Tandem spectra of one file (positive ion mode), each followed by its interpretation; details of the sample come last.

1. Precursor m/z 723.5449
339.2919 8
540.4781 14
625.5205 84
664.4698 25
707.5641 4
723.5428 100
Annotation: Likely formula C39H77N2O6P ([M+Na]+, ion C39H77N2NaO6P+). (p = 0.96). RT 320 s.
Assigned peaks: 664.4698 C36H68NNaO6P+ loss of C3H9N; 723.5428 C39H77N2NaO6P+ (precursor)

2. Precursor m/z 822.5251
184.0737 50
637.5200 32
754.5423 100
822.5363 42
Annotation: [M+H]+ of PS 39:6, C45H76NO10P (rule-based lipid annotation). Sum composition; the individual chains are not resolved. RT 334 s.

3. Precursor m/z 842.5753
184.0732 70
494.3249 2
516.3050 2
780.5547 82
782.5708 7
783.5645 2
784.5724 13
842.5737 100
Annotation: The ion is best explained as C49H81NO8P+. RT 342 s.
Assigned peaks: 184.0732 C5H15NO4P+; 842.5737 C49H81NO8P+ (precursor)

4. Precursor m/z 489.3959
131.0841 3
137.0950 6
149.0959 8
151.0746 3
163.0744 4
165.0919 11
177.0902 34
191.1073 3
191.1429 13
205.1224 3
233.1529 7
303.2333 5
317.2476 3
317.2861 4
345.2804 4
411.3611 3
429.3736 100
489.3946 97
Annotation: Ion formula C31H53O4+; adduct and structure open. (p = 0.98). RT 342 s.
Assigned peaks: 149.0959 C10H13O+; 165.0919 C10H13O2+; 177.0902 C11H13O2+; 191.1429 C13H19O+; 233.1529 C15H21O2+; 303.2333 C20H31O2+; 345.2804 C23H37O2+; 429.3736 C29H49O2+ loss of C2H4O2; 489.3946 C31H53O4+ (precursor)

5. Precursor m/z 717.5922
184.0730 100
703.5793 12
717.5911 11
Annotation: Lipid: SM 35:1;O2 (C40H81N2O6P, [M+H]+). RT 347 s.
Assigned peaks: 184.0730 C5H15NO4P+; 703.5793 C39H80N2O6P+ loss of CH2; 717.5911 C40H82N2O6P+ (precursor)

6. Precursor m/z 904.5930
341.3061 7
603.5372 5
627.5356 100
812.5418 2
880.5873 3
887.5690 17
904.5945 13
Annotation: Fragments are those of a phosphatidylinositol. Mass fits PI 38:4, C47H83O13P, as [M+NH4]+. Sum composition; the individual chains are not resolved. RT 352 s.
Assigned peaks: 341.3061 C21H41O3+; 603.5372 C39H71O4+; 627.5356 C41H71O4+; 887.5690 C47H84O13P+ loss of NH3; 904.5945 C47H87NO13P+ (precursor)

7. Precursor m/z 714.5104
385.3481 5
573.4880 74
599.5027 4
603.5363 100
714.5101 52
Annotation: [M+H]+ of PE 34:3, C39H72NO8P (rule-based lipid annotation). RT 352 s.
Assigned peaks: 385.3481 C27H45O+; 573.4880 C37H65O4+; 714.5101 C39H73NO8P+ (precursor)

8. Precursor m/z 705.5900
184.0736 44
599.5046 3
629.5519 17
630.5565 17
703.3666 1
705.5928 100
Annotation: sphingomyelin; SM 34:0;O2; C39H81N2O6P; [M+H]+. Only the total of carbons and double bonds is known. RT 365 s.
Assigned peaks: 184.0736 C5H15NO4P+; 630.5565 C37H77NO4P+ loss of C2H5NO2; 705.5928 C39H82N2O6P+ (precursor)

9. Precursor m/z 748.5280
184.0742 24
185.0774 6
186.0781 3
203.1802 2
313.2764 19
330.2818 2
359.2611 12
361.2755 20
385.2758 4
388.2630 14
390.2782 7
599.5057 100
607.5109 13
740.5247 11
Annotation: Ion formula C43H75NO7P+; adduct and structure open. Likely class: Glycerophospholipids. (p = 0.98). RT 383 s.
Assigned peaks: 184.0742 C5H15NO4P+; 313.2764 C22H35N+•; 359.2611 C26H33N+•; 361.2755 C23H37O3+; 385.2758 C25H37O3+; 599.5057 C39H67O4+; 607.5109 C41H67O3+

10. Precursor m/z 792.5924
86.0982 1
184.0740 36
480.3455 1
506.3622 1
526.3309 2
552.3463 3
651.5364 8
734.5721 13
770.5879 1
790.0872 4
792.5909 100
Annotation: ether phosphatidylcholine; PC O-38:6; C46H82NO7P; [M+H]+. Sum composition; the individual chains are not resolved. RT 396 s.
Assigned peaks: 184.0740 C5H15NO4P+; 526.3309 C28H49NO6P+; 552.3463 C30H51NO6P+; 792.5909 C46H83NO7P+ (precursor)

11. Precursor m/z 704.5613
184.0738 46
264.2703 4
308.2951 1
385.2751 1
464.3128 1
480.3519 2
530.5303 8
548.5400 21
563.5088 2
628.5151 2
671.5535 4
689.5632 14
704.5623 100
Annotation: Lipid: PC O-31:1 (C39H78NO7P, [M+H]+). Only the total of carbons and double bonds is known. RT 397 s.
Assigned peaks: 184.0738 C5H15NO4P+; 264.2703 C18H34N+; 530.5303 C36H68NO+; 548.5400 C36H70NO2+; 704.5623 C39H79NO7P+ (precursor)

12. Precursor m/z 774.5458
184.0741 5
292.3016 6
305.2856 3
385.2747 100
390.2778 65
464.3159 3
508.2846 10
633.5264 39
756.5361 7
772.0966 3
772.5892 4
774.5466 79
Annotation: Likely formula C45H76NO7P ([M+H]+, ion C45H77NO7P+). (p = 1.00). RT 399 s.
Assigned peaks: 184.0741 C5H15NO4P+; 292.3016 C20H38N+; 385.2747 C25H37O3+; 508.2846 C27H43NO6P+; 633.5264 C43H69O3+; 756.5361 C45H75NO6P+ loss of H2O; 774.5466 C45H77NO7P+ (precursor)

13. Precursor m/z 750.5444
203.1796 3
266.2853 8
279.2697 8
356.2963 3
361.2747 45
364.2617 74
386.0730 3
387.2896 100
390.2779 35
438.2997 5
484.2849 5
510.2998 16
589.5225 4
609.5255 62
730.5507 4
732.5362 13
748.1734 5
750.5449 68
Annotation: Likely formula C43H76NO7P ([M+H]+, ion C43H77NO7P+). (p = 0.98). RT 403 s.
Assigned peaks: 266.2853 C18H36N+; 279.2697 C19H35O+; 361.2747 C23H37O3+; 364.2617 C18H39NO4P+; 387.2896 C25H39O3+; 438.2997 C21H45NO6P+; 484.2849 C25H43NO6P+; 510.2998 C27H45NO6P+; 609.5255 C41H69O3+; 732.5362 C43H75NO6P+ loss of H2O; 750.5449 C43H77NO7P+ (precursor)

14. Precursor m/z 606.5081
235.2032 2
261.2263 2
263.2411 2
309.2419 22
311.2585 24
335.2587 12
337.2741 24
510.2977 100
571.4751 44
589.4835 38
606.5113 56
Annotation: Lipid: DG 34:4 (C37H64O5, [M+NH4]+). Only the total of carbons and double bonds is known. RT 405 s.
Assigned peaks: 309.2419 C19H33O3+; 311.2585 C19H35O3+; 335.2587 C21H35O3+; 337.2741 C21H37O3+; 571.4751 C37H63O4+ loss of H2O + NH3; 589.4835 C37H65O5+ loss of NH3; 606.5113 C37H68NO5+ (precursor)

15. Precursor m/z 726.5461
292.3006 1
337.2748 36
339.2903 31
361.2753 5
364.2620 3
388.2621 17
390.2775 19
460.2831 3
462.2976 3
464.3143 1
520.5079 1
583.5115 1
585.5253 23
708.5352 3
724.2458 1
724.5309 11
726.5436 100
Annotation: Likely formula C41H76NO7P ([M+H]+, ion C41H77NO7P+). (p = 0.96). RT 408 s.
Assigned peaks: 337.2748 C21H37O3+; 339.2903 C21H39O3+; 361.2753 C23H37O3+; 460.2831 C23H43NO6P+; 462.2976 C23H45NO6P+; 583.5115 C39H67O3+; 585.5253 C39H69O3+; 708.5352 C41H75NO6P+ loss of H2O; 726.5436 C41H77NO7P+ (precursor)

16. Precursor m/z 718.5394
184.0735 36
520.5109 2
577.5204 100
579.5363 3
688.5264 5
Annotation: Ion formula C39H77NO8P+; adduct and structure open. Likely class: Glycerophospholipids. (p = 0.99). RT 411 s.
Assigned peaks: 184.0735 C5H15NO4P+; 577.5204 C37H69O4+; 688.5264 C38H75NO7P+ loss of CH2O

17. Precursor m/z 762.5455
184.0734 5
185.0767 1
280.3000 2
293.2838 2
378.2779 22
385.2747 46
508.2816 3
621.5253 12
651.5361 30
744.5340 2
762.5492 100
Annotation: Formula only (level 4): ion C44H77NO7P+; adduct uncertain. RT 413 s.
Assigned peaks: 184.0734 C5H15NO4P+; 385.2747 C25H37O3+; 508.2816 C27H43NO6P+; 621.5253 C42H69O3+; 651.5361 C43H71O4+; 762.5492 C44H77NO7P+ (precursor)

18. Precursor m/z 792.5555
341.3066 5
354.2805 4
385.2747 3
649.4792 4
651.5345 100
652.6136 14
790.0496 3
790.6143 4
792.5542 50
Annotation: Fragments are those of a phosphatidylethanolamine. Mass fits PE 40:6, C45H78NO8P, as [M+H]+. Only the total of carbons and double bonds is known. RT 413 s.
Assigned peaks: 341.3066 C21H41O3+; 649.4792 C35H70O8P+; 651.5345 C43H71O4+; 792.5542 C45H79NO8P+ (precursor)

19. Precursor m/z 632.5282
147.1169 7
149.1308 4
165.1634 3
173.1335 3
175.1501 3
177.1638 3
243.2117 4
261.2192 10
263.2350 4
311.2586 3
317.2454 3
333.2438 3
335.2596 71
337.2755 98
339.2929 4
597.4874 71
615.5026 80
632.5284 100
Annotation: Lipid: DG 18:2_18:3 (C39H66O5, [M+NH4]+). Double-bond positions are not determined. RT 415 s.
Assigned peaks: 147.1169 C11H15+; 243.2117 C18H27+; 335.2596 C21H35O3+; 337.2755 C21H37O3+; 597.4874 C39H65O4+ loss of H2O + NH3; 632.5284 C39H70NO5+ (precursor)

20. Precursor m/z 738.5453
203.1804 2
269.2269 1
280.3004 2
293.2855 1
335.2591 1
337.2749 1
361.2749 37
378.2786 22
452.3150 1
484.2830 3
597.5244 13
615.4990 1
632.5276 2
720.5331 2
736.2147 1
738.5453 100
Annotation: Ion formula C42H77NO7P+; adduct and structure open. Likely class: Glycerophospholipids. (p = 1.00). RT 416 s.
Assigned peaks: 203.1804 C15H23+; 280.3004 C19H38N+; 361.2749 C23H37O3+; 484.2830 C25H43NO6P+; 597.5244 C40H69O3+; 720.5331 C42H75NO6P+ loss of H2O; 738.5453 C42H77NO7P+ (precursor)

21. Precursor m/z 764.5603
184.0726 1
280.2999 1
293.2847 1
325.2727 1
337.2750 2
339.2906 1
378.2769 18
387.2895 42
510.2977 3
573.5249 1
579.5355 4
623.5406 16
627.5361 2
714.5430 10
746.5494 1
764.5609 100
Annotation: Likely formula C44H78NO7P ([M+H]+, ion C44H79NO7P+). (p = 0.97). RT 419 s.
Assigned peaks: 337.2750 C21H37O3+; 378.2769 C19H41NO4P+; 387.2895 C25H39O3+; 510.2977 C27H45NO6P+; 579.5355 C37H71O4+; 623.5406 C42H71O3+; 627.5361 C41H71O4+; 714.5430 C40H77NO7P+ loss of C4H2; 764.5609 C44H79NO7P+ (precursor)

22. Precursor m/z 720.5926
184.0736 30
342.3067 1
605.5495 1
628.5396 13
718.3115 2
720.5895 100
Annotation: Lipid: PC O-32:0 (C40H82NO7P, [M+H]+). RT 420 s.
Assigned peaks: 184.0736 C5H15NO4P+; 720.5895 C40H83NO7P+ (precursor)

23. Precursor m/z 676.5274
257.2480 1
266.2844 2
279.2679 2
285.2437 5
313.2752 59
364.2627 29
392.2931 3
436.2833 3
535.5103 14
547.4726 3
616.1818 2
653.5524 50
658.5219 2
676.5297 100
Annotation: Likely formula C37H74NO7P ([M+H]+, ion C37H75NO7P+). (p = 0.99). RT 423 s.
Assigned peaks: 285.2437 C17H33O3+; 313.2752 C19H37O3+; 392.2931 C20H43NO4P+; 436.2833 C21H43NO6P+; 535.5103 C35H67O3+; 547.4726 C35H63O4+; 676.5297 C37H75NO7P+ (precursor)

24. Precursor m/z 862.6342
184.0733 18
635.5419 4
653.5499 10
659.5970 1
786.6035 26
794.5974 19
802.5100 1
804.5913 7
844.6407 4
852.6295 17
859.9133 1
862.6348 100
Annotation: Level 3: PC 42:6 | C50H88NO8P | [M+H]+. RT 424 s.
Assigned peaks: 184.0733 C5H15NO4P+; 635.5419 C43H71O3+; 786.6035 C44H85NO8P+ loss of C6H4; 804.5913 C47H83NO7P+ loss of C3H6O; 862.6348 C50H89NO8P+ (precursor)

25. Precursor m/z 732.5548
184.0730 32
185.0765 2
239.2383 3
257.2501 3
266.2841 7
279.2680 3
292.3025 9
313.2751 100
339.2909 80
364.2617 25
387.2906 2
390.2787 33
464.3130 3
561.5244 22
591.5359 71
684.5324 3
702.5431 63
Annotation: Ion formula C40H79NO8P+; adduct and structure open. (p = 0.97). RT 426 s.
Assigned peaks: 184.0730 C5H15NO4P+; 266.2841 C18H36N+; 313.2751 C19H37O3+; 339.2909 C21H39O3+; 364.2617 C18H39NO4P+; 561.5244 C37H69O3+; 591.5359 C38H71O4+; 702.5431 C39H77NO7P+ loss of CH2O

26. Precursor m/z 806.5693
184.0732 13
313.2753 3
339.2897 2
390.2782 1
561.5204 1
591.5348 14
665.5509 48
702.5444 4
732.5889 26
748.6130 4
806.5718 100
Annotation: Ion formula C46H81NO8P+; adduct and structure open. (p = 0.99). RT 426 s.
Assigned peaks: 184.0732 C5H15NO4P+; 313.2753 C19H37O3+; 339.2897 C21H39O3+; 591.5348 C38H71O4+; 665.5509 C44H73O4+; 806.5718 C46H81NO8P+ (precursor)

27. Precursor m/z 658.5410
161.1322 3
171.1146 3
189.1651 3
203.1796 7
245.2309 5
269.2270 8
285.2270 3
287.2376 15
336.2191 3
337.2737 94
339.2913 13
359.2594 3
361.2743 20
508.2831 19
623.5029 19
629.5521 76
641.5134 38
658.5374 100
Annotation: DG 18:2_20:4, C41H68O5, [M+NH4]+; diacylglycerol by its class-specific fragments. Double-bond positions are not determined. RT 433 s.
Assigned peaks: 203.1796 C15H23+; 269.2270 C20H29+; 287.2376 C20H31O+; 337.2737 C21H37O3+; 339.2913 C21H39O3+; 361.2743 C23H37O3+; 623.5029 C41H67O4+ loss of H2O + NH3; 641.5134 C41H69O5+ loss of NH3; 658.5374 C41H72NO5+ (precursor)

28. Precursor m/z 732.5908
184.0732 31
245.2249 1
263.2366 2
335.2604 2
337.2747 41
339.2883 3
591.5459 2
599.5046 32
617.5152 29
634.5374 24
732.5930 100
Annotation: Lipid: PC O-33:1 (C41H82NO7P, [M+H]+). Sum composition; the individual chains are not resolved. RT 435 s.
Assigned peaks: 184.0732 C5H15NO4P+; 263.2366 C18H31O+; 337.2747 C21H37O3+; 339.2883 C21H39O3+; 599.5046 C39H67O4+; 732.5930 C41H83NO7P+ (precursor)

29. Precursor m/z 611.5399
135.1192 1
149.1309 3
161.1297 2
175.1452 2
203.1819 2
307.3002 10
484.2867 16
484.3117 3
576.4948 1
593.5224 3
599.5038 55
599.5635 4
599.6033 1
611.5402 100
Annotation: No annotation. RT 438 s.

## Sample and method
Species: Rattus norvegicus
Preparation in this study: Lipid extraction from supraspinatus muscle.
Material: supraspinatus muscle
Time: 30 days after surgery
Setting: left shoulder
Health: rotator cuff tear
Dataset: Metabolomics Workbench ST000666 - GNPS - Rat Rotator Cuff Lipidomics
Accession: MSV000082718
